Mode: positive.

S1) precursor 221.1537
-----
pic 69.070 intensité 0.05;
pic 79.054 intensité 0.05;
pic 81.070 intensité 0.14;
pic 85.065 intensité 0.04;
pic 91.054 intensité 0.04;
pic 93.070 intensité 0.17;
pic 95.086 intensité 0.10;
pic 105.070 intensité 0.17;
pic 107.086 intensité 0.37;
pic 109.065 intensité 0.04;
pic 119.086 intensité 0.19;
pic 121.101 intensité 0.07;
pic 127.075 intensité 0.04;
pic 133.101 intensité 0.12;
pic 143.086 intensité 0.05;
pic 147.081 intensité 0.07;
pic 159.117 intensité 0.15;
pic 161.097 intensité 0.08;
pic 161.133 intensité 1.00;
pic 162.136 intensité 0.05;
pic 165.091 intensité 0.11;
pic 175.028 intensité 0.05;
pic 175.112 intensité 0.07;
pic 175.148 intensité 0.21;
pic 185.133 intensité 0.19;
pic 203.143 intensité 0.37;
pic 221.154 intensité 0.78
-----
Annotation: C14H21O2+; most likely C14H20O2 as [M+H]+. No structure assigned. Estimated probability 0.86. Retention time: 344 s.
Assigned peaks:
221.154: C14H21O2+ (precursor)
203.143: C14H19O+ loss of H2O
185.133: C14H17+ loss of 2 H2O
175.148: C13H19+ loss of CH2O2
175.112: C12H15O+ loss of C2H6O
165.091: C10H13O2+ loss of C4H8
161.133: C12H17+ loss of C2H4O2
161.097: C11H13O+ loss of C3H8O
159.117: C12H15+ loss of C2H6O2
147.081: C10H11O+ loss of C4H10O
143.086: C11H11+ loss of C3H10O2
133.101: C10H13+ loss of C4H8O2
127.075: C7H11O2+ loss of C7H10
121.101: C9H13+ loss of C5H8O2
119.086: C9H11+ loss of C5H10O2
109.065: C7H9O+ loss of C7H12O
107.086: C8H11+ loss of C6H10O2
105.070: C8H9+ loss of C6H12O2
95.086: C7H11+ loss of C7H10O2
93.070: C7H9+ loss of C7H12O2
91.054: C7H7+ loss of C7H14O2
85.065: C5H9O+ loss of C9H12O
81.070: C6H9+ loss of C8H12O2
79.054: C6H7+ loss of C8H14O2
69.070: C5H9+ loss of C9H12O2

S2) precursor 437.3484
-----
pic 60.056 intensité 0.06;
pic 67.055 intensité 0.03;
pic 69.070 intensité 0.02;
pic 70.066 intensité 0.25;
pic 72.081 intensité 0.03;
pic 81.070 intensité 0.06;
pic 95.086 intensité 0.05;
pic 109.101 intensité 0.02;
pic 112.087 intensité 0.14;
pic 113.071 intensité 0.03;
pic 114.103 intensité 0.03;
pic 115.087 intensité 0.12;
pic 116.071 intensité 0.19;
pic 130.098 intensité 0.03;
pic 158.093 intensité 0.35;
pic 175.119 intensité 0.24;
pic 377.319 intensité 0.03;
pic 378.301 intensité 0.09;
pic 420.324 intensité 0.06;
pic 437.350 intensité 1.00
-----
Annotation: C24H45N4O3+; most likely C24H44N4O3 as [M+H]+. No structure assigned. Estimated probability 0.99. Retention time: 348 s.
Assigned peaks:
437.350: C24H45N4O3+ (precursor)
420.324: C24H42N3O3+ loss of NH3
378.301: C23H40NO3+ loss of CH5N3
175.119: C6H15N4O2+
158.093: C6H12N3O2+
130.098: C5H12N3O+
116.071: C5H10NO2+
115.087: C5H11N2O+
114.103: C5H12N3+
113.071: C5H9N2O+
112.087: C5H10N3+
109.101: C8H13+
95.086: C7H11+
81.070: C6H9+
72.081: C4H10N+
70.066: C4H8N+
69.070: C5H9+
67.055: C5H7+

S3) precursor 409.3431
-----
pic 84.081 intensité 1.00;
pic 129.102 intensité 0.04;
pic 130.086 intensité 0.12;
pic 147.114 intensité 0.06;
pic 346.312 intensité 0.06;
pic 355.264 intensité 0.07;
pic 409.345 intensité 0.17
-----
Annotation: C24H45N2O3+; most likely C24H44N2O3 as [M+H]+. No structure assigned. Estimated probability 0.99. Retention time: 351 s.
Assigned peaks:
409.345: C24H45N2O3+ (precursor)
346.312: C23H40NO+ loss of CH5NO2
147.114: C6H15N2O2+
130.086: C6H12NO2+
129.102: C6H13N2O+
84.081: C5H10N+

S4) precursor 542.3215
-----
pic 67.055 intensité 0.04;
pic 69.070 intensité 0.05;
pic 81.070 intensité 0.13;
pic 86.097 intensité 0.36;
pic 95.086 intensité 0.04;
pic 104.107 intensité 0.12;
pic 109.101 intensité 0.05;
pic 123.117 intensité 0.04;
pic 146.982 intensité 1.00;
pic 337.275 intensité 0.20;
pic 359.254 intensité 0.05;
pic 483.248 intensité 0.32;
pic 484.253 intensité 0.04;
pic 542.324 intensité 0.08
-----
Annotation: C26H50NNaO7P+; most likely C26H50NO7P as [M+Na]+. No structure assigned. Estimated probability 0.96. Retention time: 351 s.
Assigned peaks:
542.324: C26H50NNaO7P+ (precursor)
483.248: C23H41NaO7P+ loss of C3H9N
337.275: C21H37O3+
146.982: C2H5NaO4P+
123.117: C9H15+
109.101: C8H13+
104.107: C5H14NO+
95.086: C7H11+
86.097: C5H12N+
81.070: C6H9+
69.070: C5H9+
67.055: C5H7+

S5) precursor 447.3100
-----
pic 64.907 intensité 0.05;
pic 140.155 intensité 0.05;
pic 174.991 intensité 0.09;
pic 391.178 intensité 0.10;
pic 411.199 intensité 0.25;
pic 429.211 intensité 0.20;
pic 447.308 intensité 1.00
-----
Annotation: Unassigned. Retention time: 352 s.

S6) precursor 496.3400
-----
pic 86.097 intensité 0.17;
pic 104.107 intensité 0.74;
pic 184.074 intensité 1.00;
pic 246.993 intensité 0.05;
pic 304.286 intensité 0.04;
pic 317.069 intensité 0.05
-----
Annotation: LPC 16:0, C24H50NO7P, [M+H]+; lysophosphatidylcholine by its class-specific fragments. The spectrum gives chain length, not branching or attachment site. Retention time: 357 s.
Assigned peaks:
304.286: C17H38NO3+ loss of C7H13O4P
184.074: C5H15NO4P+
104.107: C5H14NO+
86.097: C5H12N+

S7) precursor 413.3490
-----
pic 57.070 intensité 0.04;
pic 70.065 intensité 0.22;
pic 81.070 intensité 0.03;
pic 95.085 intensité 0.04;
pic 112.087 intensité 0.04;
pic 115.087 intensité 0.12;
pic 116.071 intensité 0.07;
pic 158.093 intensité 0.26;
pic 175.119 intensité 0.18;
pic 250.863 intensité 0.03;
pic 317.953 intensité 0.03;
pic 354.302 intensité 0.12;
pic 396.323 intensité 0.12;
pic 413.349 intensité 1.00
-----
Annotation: Formula C22H44N4O3, ion [M+H]+. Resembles C16:0 N-Acyl Arginine (CCCCCCCCCCCCCCCC(=O)NC(CCCN=C(N)N)C(=O)O) but not peak for peak; possibly an isomer. Branching and double-bond position are not determined by this spectrum. Retention time: 358 s.
Assigned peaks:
413.349: C22H45N4O3+ (precursor)
396.323: C22H42N3O3+ loss of NH3
354.302: C21H40NO3+ loss of CH5N3
175.119: C6H15N4O2+
158.093: C6H12N3O2+
116.071: C5H10NO2+
115.087: C5H11N2O+
112.087: C5H10N3+
95.085: C7H11+
81.070: C6H9+
70.065: C4H8N+
57.070: C4H9+

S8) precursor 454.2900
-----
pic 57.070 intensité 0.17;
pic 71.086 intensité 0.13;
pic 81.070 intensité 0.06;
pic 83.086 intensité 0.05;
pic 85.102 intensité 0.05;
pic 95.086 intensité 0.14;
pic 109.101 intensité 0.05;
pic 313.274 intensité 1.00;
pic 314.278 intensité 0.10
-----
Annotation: Composition C21H45NO7P+; not identified further. Estimated probability 1.00. Retention time: 361 s.
Assigned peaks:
313.274: C19H37O3+ loss of C2H8NO4P
109.101: C8H13+
95.086: C7H11+
85.102: C6H13+
83.086: C6H11+
81.070: C6H9+
71.086: C5H11+
57.070: C4H9+

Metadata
Organism: Mus musculus
MS platform: Q Exactive
Run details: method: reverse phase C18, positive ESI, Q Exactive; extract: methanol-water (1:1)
Data set: ABX 3D Mouse Plates 1-16
Keywords: 3DMouse
